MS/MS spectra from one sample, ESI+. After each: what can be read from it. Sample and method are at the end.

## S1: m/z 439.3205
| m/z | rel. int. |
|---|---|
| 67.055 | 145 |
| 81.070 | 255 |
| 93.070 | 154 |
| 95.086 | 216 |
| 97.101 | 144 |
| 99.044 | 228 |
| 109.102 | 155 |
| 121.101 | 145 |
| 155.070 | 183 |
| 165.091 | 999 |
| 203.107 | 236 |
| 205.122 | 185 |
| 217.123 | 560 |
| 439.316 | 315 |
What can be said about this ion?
Tentative composition C29H43O3+. Likely class: Prenol lipids. RT 5.3 min.
Annotated peaks: m/z 439.316 C29H43O3+ precursor; m/z 217.123 C14H17O2+; m/z 205.122 C13H17O2+; m/z 203.107 C13H15O2+; m/z 165.091 C10H13O2+; m/z 155.070 C8H11O3+; m/z 121.101 C9H13+; m/z 109.102 C8H13+; m/z 99.044 C5H7O2+; m/z 97.101 C7H13+; m/z 95.086 C7H11+; m/z 93.070 C7H9+; m/z 81.070 C6H9+; m/z 67.055 C5H7+

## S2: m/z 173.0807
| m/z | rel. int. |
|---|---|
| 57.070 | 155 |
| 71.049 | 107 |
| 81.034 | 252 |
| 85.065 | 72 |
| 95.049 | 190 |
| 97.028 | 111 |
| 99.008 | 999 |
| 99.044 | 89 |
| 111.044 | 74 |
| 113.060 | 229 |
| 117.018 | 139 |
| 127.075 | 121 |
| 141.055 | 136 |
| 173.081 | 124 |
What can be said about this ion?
Composition C8H13O4+; not identified further. Another ion of the same compound would help confirm this. RT 5.0 min.
Annotated peaks: m/z 173.081 C8H13O4+ precursor; m/z 141.055 C7H9O3+ (CH4O lost); m/z 127.075 C7H11O2+ (CH2O2 lost); m/z 117.018 C4H5O4+ (C4H8 lost); m/z 113.060 C6H9O2+ (C2H4O2 lost); m/z 111.044 C6H7O2+ (C2H6O2 lost); m/z 99.044 C5H7O2+ (C3H6O2 lost); m/z 99.008 C4H3O3+ (C4H10O lost); m/z 97.028 C5H5O2+ (C3H8O2 lost); m/z 95.049 C6H7O+ (C2H6O3 lost); m/z 85.065 C5H9O+ (C3H4O3 lost); m/z 81.034 C5H5O+ (C3H8O3 lost); m/z 71.049 C4H7O+; m/z 57.070 C4H9+

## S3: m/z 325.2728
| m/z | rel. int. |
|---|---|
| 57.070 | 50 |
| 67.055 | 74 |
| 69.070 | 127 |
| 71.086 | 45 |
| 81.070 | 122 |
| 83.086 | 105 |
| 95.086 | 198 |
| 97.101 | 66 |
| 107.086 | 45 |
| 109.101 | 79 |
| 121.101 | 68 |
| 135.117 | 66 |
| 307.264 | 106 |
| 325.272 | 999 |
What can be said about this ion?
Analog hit: FA 16:1 | [M+H]+ | delta +70.0419 | +C4H6O. Formula C20H36O3, [M+H]+. RT 6.1 min.
Annotated peaks: m/z 325.272 C20H37O3+ precursor; m/z 307.264 C20H35O2+ (H2O lost); m/z 135.117 C10H15+; m/z 121.101 C9H13+; m/z 109.101 C8H13+; m/z 107.086 C8H11+; m/z 97.101 C7H13+; m/z 95.086 C7H11+; m/z 83.086 C6H11+; m/z 81.070 C6H9+; m/z 71.086 C5H11+; m/z 69.070 C5H9+; m/z 67.055 C5H7+; m/z 57.070 C4H9+

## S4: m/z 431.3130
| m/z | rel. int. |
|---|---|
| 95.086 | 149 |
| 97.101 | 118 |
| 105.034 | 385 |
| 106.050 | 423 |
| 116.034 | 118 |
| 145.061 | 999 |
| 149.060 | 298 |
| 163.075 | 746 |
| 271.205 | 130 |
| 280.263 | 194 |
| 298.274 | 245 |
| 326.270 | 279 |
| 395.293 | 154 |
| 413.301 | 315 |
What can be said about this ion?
Ion C22H43N2O6+, likely [M+H]+ of C22H42N2O6; structure open. RT 5.3 min.
Annotated peaks: m/z 413.301 C22H41N2O5+ (H2O lost); m/z 326.270 C19H36NO3+; m/z 298.274 C18H36NO2+; m/z 280.263 C18H34NO+; m/z 271.205 C19H27O+; m/z 163.075 C10H11O2+; m/z 149.060 C9H9O2+; m/z 145.061 C5H9N2O3+; m/z 116.034 C4H6NO3+; m/z 106.050 C3H8NO3+; m/z 105.034 C7H5O+; m/z 97.101 C7H13+; m/z 95.086 C7H11+

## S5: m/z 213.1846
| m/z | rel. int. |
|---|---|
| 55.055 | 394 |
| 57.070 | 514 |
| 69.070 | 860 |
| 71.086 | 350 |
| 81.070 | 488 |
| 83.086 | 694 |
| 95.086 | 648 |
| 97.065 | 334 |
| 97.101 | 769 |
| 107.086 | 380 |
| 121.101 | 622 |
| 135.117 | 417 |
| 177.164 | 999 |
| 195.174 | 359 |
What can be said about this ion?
Composition C13H25O2+; not identified further. RT 5.8 min.
Annotated peaks: m/z 195.174 C13H23O+ (H2O lost); m/z 177.164 C13H21+ (2 H2O lost); m/z 135.117 C10H15+ (C3H10O2 lost); m/z 107.086 C8H11+; m/z 97.101 C7H13+; m/z 97.065 C6H9O+; m/z 95.086 C7H11+; m/z 83.086 C6H11+; m/z 81.070 C6H9+; m/z 71.086 C5H11+; m/z 69.070 C5H9+; m/z 57.070 C4H9+; m/z 55.055 C4H7+
Ranked candidates: 13-Hydroxytridecanoic acid, O=C(O)CCCCCCCCCCCCO as [M+H-H2O]+ 4%; delta-Tridecalactone, CCCCCCCCC1CCCC(=O)O1 as [M+H]+ 4%; 8-hydroxytridecanoic acid, CCCCCC(O)CCCCCCC(=O)O as [M+H-H2O]+ 3%; other 89%

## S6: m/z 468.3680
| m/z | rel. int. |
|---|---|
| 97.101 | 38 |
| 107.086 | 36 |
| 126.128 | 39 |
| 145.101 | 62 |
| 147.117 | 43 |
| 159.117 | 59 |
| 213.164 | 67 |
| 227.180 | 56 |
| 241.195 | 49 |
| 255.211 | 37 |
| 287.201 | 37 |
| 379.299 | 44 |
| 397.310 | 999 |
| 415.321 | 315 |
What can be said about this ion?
[M+NH4]+ of trihydroxycholestanoic acid (C27H46O5); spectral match. CC(CCCC(C)C1CCC2C3C(O)CC4CC(O)CCC4(C)C3CC(O)C12C)C(=O)O Isomers are not excluded. RT 5.0 min.
Annotated peaks: m/z 415.321 C27H43O3+ (2 H2O + NH3 lost); m/z 397.310 C27H41O2+ (H9NO3 lost); m/z 379.299 C27H39O+ (H11NO4 lost); m/z 255.211 C19H27+; m/z 241.195 C18H25+; m/z 227.180 C17H23+; m/z 213.164 C16H21+; m/z 159.117 C12H15+; m/z 147.117 C11H15+; m/z 145.101 C11H13+; m/z 107.086 C8H11+; m/z 97.101 C7H13+

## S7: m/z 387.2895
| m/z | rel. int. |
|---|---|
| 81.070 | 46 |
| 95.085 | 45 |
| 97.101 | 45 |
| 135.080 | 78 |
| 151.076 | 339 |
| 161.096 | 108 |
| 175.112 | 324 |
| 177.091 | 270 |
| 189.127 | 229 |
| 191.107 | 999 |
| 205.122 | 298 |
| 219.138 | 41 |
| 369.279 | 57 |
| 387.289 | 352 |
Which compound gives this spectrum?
Tentative composition C25H39O3+. RT 6.1 min.
Annotated peaks: m/z 387.289 C25H39O3+ precursor; m/z 369.279 C25H37O2+ (H2O lost); m/z 219.138 C14H19O2+; m/z 205.122 C13H17O2+; m/z 191.107 C12H15O2+; m/z 189.127 C13H17O+; m/z 177.091 C11H13O2+; m/z 175.112 C12H15O+; m/z 161.096 C11H13O+; m/z 151.076 C9H11O2+; m/z 135.080 C9H11O+; m/z 97.101 C7H13+; m/z 95.085 C7H11+; m/z 81.070 C6H9+

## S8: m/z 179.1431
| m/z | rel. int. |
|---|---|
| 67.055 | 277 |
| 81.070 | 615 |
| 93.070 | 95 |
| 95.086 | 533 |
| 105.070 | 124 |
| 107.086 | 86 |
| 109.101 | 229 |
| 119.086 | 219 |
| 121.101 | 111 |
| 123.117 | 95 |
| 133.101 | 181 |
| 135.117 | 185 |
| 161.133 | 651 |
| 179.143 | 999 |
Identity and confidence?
Composition C12H19O+; not identified further. RT 6.4 min.
Annotated peaks: m/z 179.143 C12H19O+ precursor; m/z 161.133 C12H17+ (H2O lost); m/z 135.117 C10H15+ (C2H4O lost); m/z 133.101 C10H13+ (C2H6O lost); m/z 123.117 C9H15+ (C3H4O lost); m/z 121.101 C9H13+ (C3H6O lost); m/z 119.086 C9H11+ (C3H8O lost); m/z 109.101 C8H13+ (C4H6O lost); m/z 107.086 C8H11+ (C4H8O lost); m/z 105.070 C8H9+ (C4H10O lost); m/z 95.086 C7H11+ (C5H8O lost); m/z 93.070 C7H9+ (C5H10O lost); m/z 81.070 C6H9+ (C6H10O lost); m/z 67.055 C5H7+

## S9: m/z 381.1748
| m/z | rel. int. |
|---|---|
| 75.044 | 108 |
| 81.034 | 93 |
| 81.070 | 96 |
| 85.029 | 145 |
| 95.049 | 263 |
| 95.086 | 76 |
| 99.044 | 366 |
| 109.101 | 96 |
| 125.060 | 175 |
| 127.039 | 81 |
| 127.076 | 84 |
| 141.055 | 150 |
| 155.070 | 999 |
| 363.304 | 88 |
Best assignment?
Composition C16H29O10+; not identified further. RT 5.0 min.
Annotated peaks: m/z 155.070 C8H11O3+; m/z 141.055 C7H9O3+; m/z 127.076 C7H11O2+; m/z 127.039 C6H7O3+; m/z 125.060 C7H9O2+; m/z 109.101 C8H13+; m/z 99.044 C5H7O2+; m/z 95.086 C7H11+; m/z 95.049 C6H7O+; m/z 85.029 C4H5O2+; m/z 81.070 C6H9+; m/z 81.034 C5H5O+; m/z 75.044 C3H7O2+
Ranked candidates for C16H30O11 [M+H-H2O]+: COCC1OC(OC2C(COC)OC(O)C(OC)C2O)C(OC)C(O)C1O 30%; COCC1OC(OC2C(COC)OC(O)C(O)C2OC)C(O)C(OC)C1O 12%; other 58%

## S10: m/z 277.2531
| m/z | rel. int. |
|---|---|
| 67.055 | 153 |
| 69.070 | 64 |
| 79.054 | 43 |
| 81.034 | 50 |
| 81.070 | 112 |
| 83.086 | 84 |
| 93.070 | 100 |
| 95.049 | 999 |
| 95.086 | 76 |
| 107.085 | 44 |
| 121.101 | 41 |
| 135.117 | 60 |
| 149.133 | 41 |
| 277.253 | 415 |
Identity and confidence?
Composition C19H33O+; not identified further. RT 6.5 min.
Annotated peaks: m/z 277.253 C19H33O+ precursor; m/z 149.133 C11H17+; m/z 135.117 C10H15+; m/z 121.101 C9H13+; m/z 107.085 C8H11+; m/z 95.086 C7H11+; m/z 95.049 C6H7O+; m/z 93.070 C7H9+; m/z 83.086 C6H11+; m/z 81.070 C6H9+; m/z 81.034 C5H5O+; m/z 79.054 C6H7+; m/z 69.070 C5H9+; m/z 67.055 C5H7+
Ranked candidates: 1-(furan-2-yl)pentadecan-1-ol, CCCCCCCCCCCCCCC(O)c1ccco1 as [M+H-H2O]+ 8%; 2-[(E)-pentadec-1-enyl]furan, CCCCCCCCCCCCCC=Cc1ccco1 as [M+H]+ 6%; other 86%

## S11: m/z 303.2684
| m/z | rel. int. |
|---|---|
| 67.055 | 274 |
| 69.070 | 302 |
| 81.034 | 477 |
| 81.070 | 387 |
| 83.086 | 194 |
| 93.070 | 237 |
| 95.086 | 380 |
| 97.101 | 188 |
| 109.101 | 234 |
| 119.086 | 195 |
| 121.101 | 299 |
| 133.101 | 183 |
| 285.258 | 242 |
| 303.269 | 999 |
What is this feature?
Composition C21H35O+; not identified further. RT 6.5 min.
Annotated peaks: m/z 303.269 C21H35O+ precursor; m/z 285.258 C21H33+ (H2O lost); m/z 133.101 C10H13+; m/z 121.101 C9H13+; m/z 119.086 C9H11+; m/z 109.101 C8H13+; m/z 97.101 C7H13+; m/z 95.086 C7H11+; m/z 93.070 C7H9+; m/z 83.086 C6H11+; m/z 81.070 C6H9+; m/z 81.034 C5H5O+; m/z 69.070 C5H9+; m/z 67.055 C5H7+
Ranked candidates for C21H34O [M+H]+: 2-[(8Z,11Z)-heptadeca-8,11-dienyl]furan, CCCCCC=CCC=CCCCCCCCc1ccco1 11%; other 89%

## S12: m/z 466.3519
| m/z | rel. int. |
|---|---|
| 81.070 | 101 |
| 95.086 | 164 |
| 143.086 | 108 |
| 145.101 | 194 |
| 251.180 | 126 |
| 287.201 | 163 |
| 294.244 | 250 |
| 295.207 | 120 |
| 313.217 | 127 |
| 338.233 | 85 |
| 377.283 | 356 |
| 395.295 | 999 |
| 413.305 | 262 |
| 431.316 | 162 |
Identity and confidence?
Composition C27H48NO5+; not identified further. RT 4.7 min.
Annotated peaks: m/z 431.316 C27H43O4+ (H2O + NH3 lost); m/z 413.305 C27H41O3+ (2 H2O + NH3 lost); m/z 395.295 C27H39O2+ (H9NO3 lost); m/z 377.283 C27H37O+ (H11NO4 lost); m/z 338.233 C19H32NO4+; m/z 294.244 C18H32NO2+; m/z 251.180 C19H23+; m/z 145.101 C11H13+; m/z 143.086 C11H11+; m/z 95.086 C7H11+; m/z 81.070 C6H9+

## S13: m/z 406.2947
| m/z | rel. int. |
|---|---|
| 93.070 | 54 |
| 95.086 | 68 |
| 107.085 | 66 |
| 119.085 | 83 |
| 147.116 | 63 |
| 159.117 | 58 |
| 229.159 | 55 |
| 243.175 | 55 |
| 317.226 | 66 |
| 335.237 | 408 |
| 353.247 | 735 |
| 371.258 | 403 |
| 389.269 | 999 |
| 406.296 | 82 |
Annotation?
Composition C24H40NO4+; not identified further. RT 4.7 min.
Annotated peaks: m/z 406.296 C24H40NO4+ precursor; m/z 389.269 C24H37O4+ (NH3 lost); m/z 371.258 C24H35O3+ (H2O + NH3 lost); m/z 353.247 C24H33O2+ (2 H2O + NH3 lost); m/z 335.237 C24H31O+ (H9NO3 lost); m/z 317.226 C24H29+ (H11NO4 lost); m/z 243.175 C17H23O+; m/z 229.159 C16H21O+; m/z 159.117 C12H15+; m/z 147.116 C11H15+; m/z 119.085 C9H11+; m/z 107.085 C8H11+; m/z 95.086 C7H11+; m/z 93.070 C7H9+

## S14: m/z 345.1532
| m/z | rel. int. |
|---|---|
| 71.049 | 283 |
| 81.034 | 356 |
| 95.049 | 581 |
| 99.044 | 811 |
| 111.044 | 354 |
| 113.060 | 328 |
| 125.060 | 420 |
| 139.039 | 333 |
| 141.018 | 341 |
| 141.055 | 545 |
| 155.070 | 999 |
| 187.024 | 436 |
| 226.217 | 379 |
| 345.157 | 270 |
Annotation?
Composition C16H25O8+; not identified further. RT 4.9 min.
Annotated peaks: m/z 345.157 C16H25O8+ precursor; m/z 187.024 C7H7O6+; m/z 155.070 C8H11O3+; m/z 141.055 C7H9O3+; m/z 141.018 C6H5O4+; m/z 139.039 C7H7O3+; m/z 125.060 C7H9O2+; m/z 113.060 C6H9O2+; m/z 111.044 C6H7O2+; m/z 99.044 C5H7O2+; m/z 95.049 C6H7O+; m/z 81.034 C5H5O+; m/z 71.049 C4H7O+

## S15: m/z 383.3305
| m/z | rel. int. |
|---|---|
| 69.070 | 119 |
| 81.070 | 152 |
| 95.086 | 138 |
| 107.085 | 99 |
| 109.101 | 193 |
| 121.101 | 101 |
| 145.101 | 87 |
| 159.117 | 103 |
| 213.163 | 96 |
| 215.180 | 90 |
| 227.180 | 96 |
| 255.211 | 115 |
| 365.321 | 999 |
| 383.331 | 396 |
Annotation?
Composition C27H43O+; not identified further. RT 5.0 min.
Annotated peaks: m/z 383.331 C27H43O+ precursor; m/z 365.321 C27H41+ (H2O lost); m/z 255.211 C19H27+; m/z 227.180 C17H23+; m/z 215.180 C16H23+; m/z 213.163 C16H21+; m/z 159.117 C12H15+; m/z 145.101 C11H13+; m/z 121.101 C9H13+; m/z 109.101 C8H13+; m/z 107.085 C8H11+; m/z 95.086 C7H11+; m/z 81.070 C6H9+; m/z 69.070 C5H9+

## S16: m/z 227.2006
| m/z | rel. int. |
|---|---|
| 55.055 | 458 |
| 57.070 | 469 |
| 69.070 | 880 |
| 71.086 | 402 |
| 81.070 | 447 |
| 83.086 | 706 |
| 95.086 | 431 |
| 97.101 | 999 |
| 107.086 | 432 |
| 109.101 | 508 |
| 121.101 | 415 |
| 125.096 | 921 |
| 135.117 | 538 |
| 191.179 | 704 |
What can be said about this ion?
Composition C14H27O2+; not identified further. RT 6.8 min.
Annotated peaks: m/z 191.179 C14H23+ (2 H2O lost); m/z 125.096 C8H13O+; m/z 121.101 C9H13+; m/z 109.101 C8H13+; m/z 107.086 C8H11+; m/z 97.101 C7H13+; m/z 95.086 C7H11+; m/z 83.086 C6H11+; m/z 81.070 C6H9+; m/z 71.086 C5H11+; m/z 69.070 C5H9+; m/z 57.070 C4H9+; m/z 55.055 C4H7+

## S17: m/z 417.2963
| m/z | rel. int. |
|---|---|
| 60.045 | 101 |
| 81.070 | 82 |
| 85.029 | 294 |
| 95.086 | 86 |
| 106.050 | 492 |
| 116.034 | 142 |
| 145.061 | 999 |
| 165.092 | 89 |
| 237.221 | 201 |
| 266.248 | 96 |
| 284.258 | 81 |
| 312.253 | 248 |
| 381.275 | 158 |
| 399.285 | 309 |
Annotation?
Ion C21H41N2O6+, likely [M+H]+ of C21H40N2O6; structure open. RT 5.1 min.
Annotated peaks: m/z 399.285 C21H39N2O5+ (H2O lost); m/z 381.275 C21H37N2O4+ (2 H2O lost); m/z 312.253 C18H34NO3+; m/z 284.258 C17H34NO2+; m/z 266.248 C17H32NO+; m/z 237.221 C16H29O+; m/z 165.092 C10H13O2+; m/z 145.061 C5H9N2O3+; m/z 116.034 C4H6NO3+; m/z 106.050 C3H8NO3+; m/z 95.086 C7H11+; m/z 85.029 C4H5O2+; m/z 81.070 C6H9+; m/z 60.045 C2H6NO+
Ranked candidates for C21H40N2O6 [M+H]+: CCCCCCCCCCCCCC(O)CC(=O)NCC(=O)NC(CO)C(=O)O (in silico) 15%; CC(C)CCCCCCCCCCC(O)CC(=O)NCC(=O)NC(CO)C(=O)O (in silico) 6%; other 79%

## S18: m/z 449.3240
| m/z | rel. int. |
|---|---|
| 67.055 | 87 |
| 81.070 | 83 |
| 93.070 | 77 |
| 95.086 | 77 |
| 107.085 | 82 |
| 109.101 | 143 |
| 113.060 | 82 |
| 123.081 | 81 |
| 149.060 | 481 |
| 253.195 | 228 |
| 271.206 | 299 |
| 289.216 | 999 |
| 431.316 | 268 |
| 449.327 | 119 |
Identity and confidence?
Ion C27H45O5+, likely [M+H]+ of C27H44O5; structure open. RT 4.9 min.
Annotated peaks: m/z 449.327 C27H45O5+ precursor; m/z 431.316 C27H43O4+ (H2O lost); m/z 289.216 C19H29O2+; m/z 271.206 C19H27O+; m/z 149.060 C9H9O2+; m/z 123.081 C8H11O+; m/z 113.060 C6H9O2+; m/z 109.101 C8H13+; m/z 107.085 C8H11+; m/z 95.086 C7H11+; m/z 93.070 C7H9+; m/z 81.070 C6H9+; m/z 67.055 C5H7+

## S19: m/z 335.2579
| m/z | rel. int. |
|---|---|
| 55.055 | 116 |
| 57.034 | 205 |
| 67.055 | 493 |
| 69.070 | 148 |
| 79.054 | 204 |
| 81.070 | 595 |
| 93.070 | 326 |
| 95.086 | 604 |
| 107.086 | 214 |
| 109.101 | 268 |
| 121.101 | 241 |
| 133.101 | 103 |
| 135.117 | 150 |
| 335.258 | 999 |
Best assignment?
Composition C21H35O3+; not identified further. RT 5.7 min.
Annotated peaks: m/z 335.258 C21H35O3+ precursor; m/z 135.117 C10H15+; m/z 133.101 C10H13+; m/z 121.101 C9H13+; m/z 109.101 C8H13+; m/z 107.086 C8H11+; m/z 95.086 C7H11+; m/z 93.070 C7H9+; m/z 81.070 C6H9+; m/z 79.054 C6H7+; m/z 69.070 C5H9+; m/z 67.055 C5H7+; m/z 57.034 C3H5O+; m/z 55.055 C4H7+

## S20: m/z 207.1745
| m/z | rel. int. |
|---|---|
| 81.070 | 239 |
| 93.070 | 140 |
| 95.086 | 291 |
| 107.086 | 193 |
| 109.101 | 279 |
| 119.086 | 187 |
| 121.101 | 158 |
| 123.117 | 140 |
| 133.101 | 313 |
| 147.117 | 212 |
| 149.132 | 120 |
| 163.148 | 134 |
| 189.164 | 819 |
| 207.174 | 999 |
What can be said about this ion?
Composition C14H23O+; not identified further. RT 6.4 min.
Annotated peaks: m/z 207.174 C14H23O+ precursor; m/z 189.164 C14H21+ (H2O lost); m/z 163.148 C12H19+ (C2H4O lost); m/z 149.132 C11H17+ (C3H6O lost); m/z 147.117 C11H15+ (C3H8O lost); m/z 133.101 C10H13+ (C4H10O lost); m/z 123.117 C9H15+ (C5H8O lost); m/z 121.101 C9H13+ (C5H10O lost); m/z 119.086 C9H11+ (C5H12O lost); m/z 109.101 C8H13+ (C6H10O lost); m/z 107.086 C8H11+; m/z 95.086 C7H11+; m/z 93.070 C7H9+; m/z 81.070 C6H9+

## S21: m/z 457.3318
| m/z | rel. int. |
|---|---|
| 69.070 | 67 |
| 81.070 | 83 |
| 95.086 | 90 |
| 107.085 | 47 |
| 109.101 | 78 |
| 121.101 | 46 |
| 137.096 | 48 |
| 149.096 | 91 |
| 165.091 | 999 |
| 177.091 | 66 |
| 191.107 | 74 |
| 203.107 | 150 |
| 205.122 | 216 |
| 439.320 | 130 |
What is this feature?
Composition C29H45O4+; not identified further. Likely class: Prenol lipids. RT 5.3 min.
Annotated peaks: m/z 439.320 C29H43O3+ (H2O lost); m/z 205.122 C13H17O2+; m/z 203.107 C13H15O2+; m/z 191.107 C12H15O2+; m/z 177.091 C11H13O2+; m/z 165.091 C10H13O2+; m/z 149.096 C10H13O+; m/z 137.096 C9H13O+; m/z 121.101 C9H13+; m/z 109.101 C8H13+; m/z 107.085 C8H11+; m/z 95.086 C7H11+; m/z 81.070 C6H9+; m/z 69.070 C5H9+

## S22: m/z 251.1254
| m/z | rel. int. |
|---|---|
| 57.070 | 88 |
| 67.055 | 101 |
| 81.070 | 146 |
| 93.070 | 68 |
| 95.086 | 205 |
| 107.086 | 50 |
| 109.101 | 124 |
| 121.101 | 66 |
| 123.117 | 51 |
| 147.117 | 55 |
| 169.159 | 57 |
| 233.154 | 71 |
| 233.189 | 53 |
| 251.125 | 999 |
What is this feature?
Ion C12H20NaO4+, likely [M+Na]+ of C12H20O4; structure open. RT 5.1 min.
Annotated peaks: m/z 251.125 C12H20NaO4+ precursor; m/z 147.117 C11H15+; m/z 123.117 C9H15+; m/z 121.101 C9H13+; m/z 109.101 C8H13+; m/z 107.086 C8H11+; m/z 95.086 C7H11+; m/z 93.070 C7H9+; m/z 81.070 C6H9+; m/z 67.055 C5H7+; m/z 57.070 C4H9+

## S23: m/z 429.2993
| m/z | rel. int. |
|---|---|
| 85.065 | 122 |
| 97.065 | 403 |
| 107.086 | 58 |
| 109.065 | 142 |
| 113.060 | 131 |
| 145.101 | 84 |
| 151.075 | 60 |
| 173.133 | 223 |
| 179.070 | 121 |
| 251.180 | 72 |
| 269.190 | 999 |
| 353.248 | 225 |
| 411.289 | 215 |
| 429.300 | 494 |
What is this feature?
Composition C27H41O4+; not identified further. RT 5.4 min.
Annotated peaks: m/z 429.300 C27H41O4+ precursor; m/z 411.289 C27H39O3+ (H2O lost); m/z 353.248 C24H33O2+ (C3H8O2 lost); m/z 269.190 C19H25O+; m/z 251.180 C19H23+; m/z 179.070 C10H11O3+; m/z 173.133 C13H17+; m/z 151.075 C9H11O2+; m/z 145.101 C11H13+; m/z 113.060 C6H9O2+; m/z 109.065 C7H9O+; m/z 107.086 C8H11+; m/z 97.065 C6H9O+; m/z 85.065 C5H9O+

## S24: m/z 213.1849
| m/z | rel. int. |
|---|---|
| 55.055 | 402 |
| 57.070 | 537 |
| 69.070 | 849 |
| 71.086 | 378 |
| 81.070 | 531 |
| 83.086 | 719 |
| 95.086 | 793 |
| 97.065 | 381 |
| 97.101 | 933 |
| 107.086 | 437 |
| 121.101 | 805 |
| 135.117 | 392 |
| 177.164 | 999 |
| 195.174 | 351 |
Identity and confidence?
Composition C13H25O2+; not identified further. RT 6.8 min.
Annotated peaks: m/z 195.174 C13H23O+ (H2O lost); m/z 177.164 C13H21+ (2 H2O lost); m/z 135.117 C10H15+ (C3H10O2 lost); m/z 107.086 C8H11+; m/z 97.101 C7H13+; m/z 97.065 C6H9O+; m/z 95.086 C7H11+; m/z 83.086 C6H11+; m/z 81.070 C6H9+; m/z 71.086 C5H11+; m/z 69.070 C5H9+; m/z 57.070 C4H9+; m/z 55.055 C4H7+
Ranked candidates: 13-Hydroxytridecanoic acid, O=C(O)CCCCCCCCCCCCO as [M+H-H2O]+ 4%; delta-Tridecalactone, CCCCCCCCC1CCCC(=O)O1 as [M+H]+ 4%; 8-hydroxytridecanoic acid, CCCCCC(O)CCCCCCC(=O)O as [M+H-H2O]+ 3%; other 89%

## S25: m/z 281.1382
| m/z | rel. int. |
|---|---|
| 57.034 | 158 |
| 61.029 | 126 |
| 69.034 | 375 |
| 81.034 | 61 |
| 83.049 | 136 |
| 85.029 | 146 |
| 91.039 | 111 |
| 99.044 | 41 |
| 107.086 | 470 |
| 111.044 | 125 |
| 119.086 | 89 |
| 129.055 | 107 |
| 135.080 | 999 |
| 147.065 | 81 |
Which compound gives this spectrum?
Composition C15H21O5+; not identified further. RT 4.7 min.
Annotated peaks: m/z 147.065 C6H11O4+; m/z 135.080 C9H11O+; m/z 129.055 C6H9O3+; m/z 119.086 C9H11+; m/z 111.044 C6H7O2+; m/z 107.086 C8H11+; m/z 99.044 C5H7O2+; m/z 91.039 C3H7O3+; m/z 85.029 C4H5O2+; m/z 83.049 C5H7O+; m/z 81.034 C5H5O+; m/z 69.034 C4H5O+; m/z 61.029 C2H5O2+; m/z 57.034 C3H5O+
Ranked candidates for C15H22O6 [M+H-H2O]+: Cc1ccc(C2OC(CO)C(O)C(C(O)CO)O2)cc1C 27%; Cc1ccc(C2OCC(O)C(C(O)C(O)CO)O2)cc1C 9%; Cc1ccc(C2OCC(O)C(C(O)C(O)CO)O2)c(C)c1 7%; other 57%

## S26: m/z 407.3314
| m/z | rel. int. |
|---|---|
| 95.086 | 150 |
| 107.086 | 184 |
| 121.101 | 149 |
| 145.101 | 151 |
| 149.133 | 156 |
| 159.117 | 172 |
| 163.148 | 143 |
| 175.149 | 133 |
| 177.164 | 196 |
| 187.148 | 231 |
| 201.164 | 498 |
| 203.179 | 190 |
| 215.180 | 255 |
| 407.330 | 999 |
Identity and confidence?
Composition C29H43O+; not identified further. RT 6.8 min.
Annotated peaks: m/z 407.330 C29H43O+ precursor; m/z 215.180 C16H23+; m/z 203.179 C15H23+; m/z 201.164 C15H21+; m/z 187.148 C14H19+; m/z 177.164 C13H21+; m/z 175.149 C13H19+; m/z 163.148 C12H19+; m/z 159.117 C12H15+; m/z 149.133 C11H17+; m/z 145.101 C11H13+; m/z 121.101 C9H13+; m/z 107.086 C8H11+; m/z 95.086 C7H11+

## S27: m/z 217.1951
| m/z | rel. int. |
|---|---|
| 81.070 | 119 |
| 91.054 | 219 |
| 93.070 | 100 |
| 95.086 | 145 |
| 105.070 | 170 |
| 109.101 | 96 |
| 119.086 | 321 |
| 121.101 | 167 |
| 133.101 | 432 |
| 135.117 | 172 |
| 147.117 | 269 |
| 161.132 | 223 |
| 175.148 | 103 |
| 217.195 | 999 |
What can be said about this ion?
Composition C16H25+; not identified further. RT 5.4 min.
Annotated peaks: m/z 217.195 C16H25+ precursor; m/z 175.148 C13H19+ (C3H6 lost); m/z 161.132 C12H17+ (C4H8 lost); m/z 147.117 C11H15+ (C5H10 lost); m/z 135.117 C10H15+ (C6H10 lost); m/z 133.101 C10H13+ (C6H12 lost); m/z 121.101 C9H13+ (C7H12 lost); m/z 119.086 C9H11+ (C7H14 lost); m/z 109.101 C8H13+; m/z 105.070 C8H9+; m/z 95.086 C7H11+; m/z 93.070 C7H9+; m/z 91.054 C7H7+; m/z 81.070 C6H9+

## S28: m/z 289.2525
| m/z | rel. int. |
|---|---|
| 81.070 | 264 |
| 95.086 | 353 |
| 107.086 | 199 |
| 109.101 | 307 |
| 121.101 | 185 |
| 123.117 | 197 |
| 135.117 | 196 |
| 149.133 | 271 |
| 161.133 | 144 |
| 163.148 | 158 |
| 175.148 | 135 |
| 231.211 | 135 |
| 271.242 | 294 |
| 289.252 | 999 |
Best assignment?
Composition C20H33O+; not identified further. RT 5.4 min.
Annotated peaks: m/z 289.252 C20H33O+ precursor; m/z 271.242 C20H31+ (H2O lost); m/z 231.211 C17H27+ (C3H6O lost); m/z 175.148 C13H19+; m/z 163.148 C12H19+; m/z 161.133 C12H17+; m/z 149.133 C11H17+; m/z 135.117 C10H15+; m/z 123.117 C9H15+; m/z 121.101 C9H13+; m/z 109.101 C8H13+; m/z 107.086 C8H11+; m/z 95.086 C7H11+; m/z 81.070 C6H9+

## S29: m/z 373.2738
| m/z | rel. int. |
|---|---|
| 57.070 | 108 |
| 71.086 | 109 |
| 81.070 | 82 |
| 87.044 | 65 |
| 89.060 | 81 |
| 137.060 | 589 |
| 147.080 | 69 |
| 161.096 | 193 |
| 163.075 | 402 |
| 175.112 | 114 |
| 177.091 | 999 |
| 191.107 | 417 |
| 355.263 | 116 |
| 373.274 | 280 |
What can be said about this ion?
Composition C24H37O3+; not identified further. RT 5.9 min.
Annotated peaks: m/z 373.274 C24H37O3+ precursor; m/z 355.263 C24H35O2+ (H2O lost); m/z 191.107 C12H15O2+; m/z 177.091 C11H13O2+; m/z 175.112 C12H15O+; m/z 163.075 C10H11O2+; m/z 161.096 C11H13O+; m/z 147.080 C10H11O+; m/z 137.060 C8H9O2+; m/z 87.044 C4H7O2+; m/z 81.070 C6H9+; m/z 71.086 C5H11+; m/z 57.070 C4H9+

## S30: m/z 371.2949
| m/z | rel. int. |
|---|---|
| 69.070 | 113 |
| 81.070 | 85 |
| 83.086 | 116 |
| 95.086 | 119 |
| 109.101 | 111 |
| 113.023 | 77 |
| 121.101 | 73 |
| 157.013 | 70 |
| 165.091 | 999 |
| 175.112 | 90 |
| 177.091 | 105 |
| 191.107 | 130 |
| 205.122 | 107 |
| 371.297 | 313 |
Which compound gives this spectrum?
Composition C25H39O2+; not identified further. RT 6.6 min.
Annotated peaks: m/z 371.297 C25H39O2+ precursor; m/z 205.122 C13H17O2+; m/z 191.107 C12H15O2+; m/z 177.091 C11H13O2+; m/z 175.112 C12H15O+; m/z 165.091 C10H13O2+; m/z 121.101 C9H13+; m/z 109.101 C8H13+; m/z 95.086 C7H11+; m/z 83.086 C6H11+; m/z 81.070 C6H9+; m/z 69.070 C5H9+
Ranked candidates: CC(=O)C(C)CCCC(C)CCCC1(C)CCc2c(C)c(O)c(C)c(C)c2O1 as [M+H-H2O]+ 7%; CCC(C)=CCCC(C)=CCCC1(C)CCc2c(C)c(O)c(C)c(C)c2O1 as [M+H]+ (in silico) 5%; other 88%

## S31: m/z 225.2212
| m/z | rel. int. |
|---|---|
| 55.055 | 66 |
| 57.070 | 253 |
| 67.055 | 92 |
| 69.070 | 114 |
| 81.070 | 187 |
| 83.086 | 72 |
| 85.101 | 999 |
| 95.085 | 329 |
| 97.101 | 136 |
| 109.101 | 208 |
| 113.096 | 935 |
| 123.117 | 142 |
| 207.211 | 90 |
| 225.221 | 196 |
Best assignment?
Composition C15H29O+; not identified further. RT 5.3 min.
Annotated peaks: m/z 225.221 C15H29O+ precursor; m/z 207.211 C15H27+ (H2O lost); m/z 123.117 C9H15+; m/z 113.096 C7H13O+; m/z 109.101 C8H13+; m/z 97.101 C7H13+; m/z 95.085 C7H11+; m/z 85.101 C6H13+; m/z 83.086 C6H11+; m/z 81.070 C6H9+; m/z 69.070 C5H9+; m/z 67.055 C5H7+; m/z 57.070 C4H9+; m/z 55.055 C4H7+

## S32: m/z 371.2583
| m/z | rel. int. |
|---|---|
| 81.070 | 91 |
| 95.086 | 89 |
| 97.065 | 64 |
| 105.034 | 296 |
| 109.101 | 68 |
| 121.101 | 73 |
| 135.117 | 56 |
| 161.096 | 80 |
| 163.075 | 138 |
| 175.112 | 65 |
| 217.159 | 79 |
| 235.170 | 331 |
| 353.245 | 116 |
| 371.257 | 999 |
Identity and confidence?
C24H34O3, [M+H]+: C1C(=O)CCC2(C)C1=CC=C1C2CCC2(C)C1CCC2C(C)CCC(=O)O or an isomer (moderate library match). RT 5.3 min.
Annotated peaks: m/z 371.257 C24H35O3+ precursor; m/z 235.170 C15H23O2+; m/z 217.159 C15H21O+; m/z 175.112 C12H15O+; m/z 161.096 C11H13O+; m/z 135.117 C10H15+; m/z 121.101 C9H13+; m/z 97.065 C6H9O+; m/z 95.086 C7H11+

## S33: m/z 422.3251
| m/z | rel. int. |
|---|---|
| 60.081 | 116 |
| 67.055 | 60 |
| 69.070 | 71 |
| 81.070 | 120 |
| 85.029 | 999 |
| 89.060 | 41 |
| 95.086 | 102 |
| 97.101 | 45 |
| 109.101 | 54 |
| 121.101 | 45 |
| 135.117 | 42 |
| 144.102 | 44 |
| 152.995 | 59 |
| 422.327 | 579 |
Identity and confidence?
CAR 18:3, C25H43NO4, [M+H]+; acylcarnitine by its class-specific fragments. RT 5.3 min.
Annotated peaks: m/z 422.327 C25H44NO4+ precursor; m/z 144.102 C7H14NO2+; m/z 135.117 C10H15+; m/z 121.101 C9H13+; m/z 109.101 C8H13+; m/z 97.101 C7H13+; m/z 95.086 C7H11+; m/z 85.029 C4H5O2+; m/z 81.070 C6H9+; m/z 69.070 C5H9+; m/z 67.055 C5H7+; m/z 60.081 C3H10N+

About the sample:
Sample origin: Homo sapiens
MS platform: Q Exactive
Method: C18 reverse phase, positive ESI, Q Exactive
Material: feces swab
Time: day 20
Treatment: bacteriophage therapy with antibiotics
Extract: ethanol-water (9:1)
Clinical group: Staphylococcus aureus device infection
Project: Bacteriophage
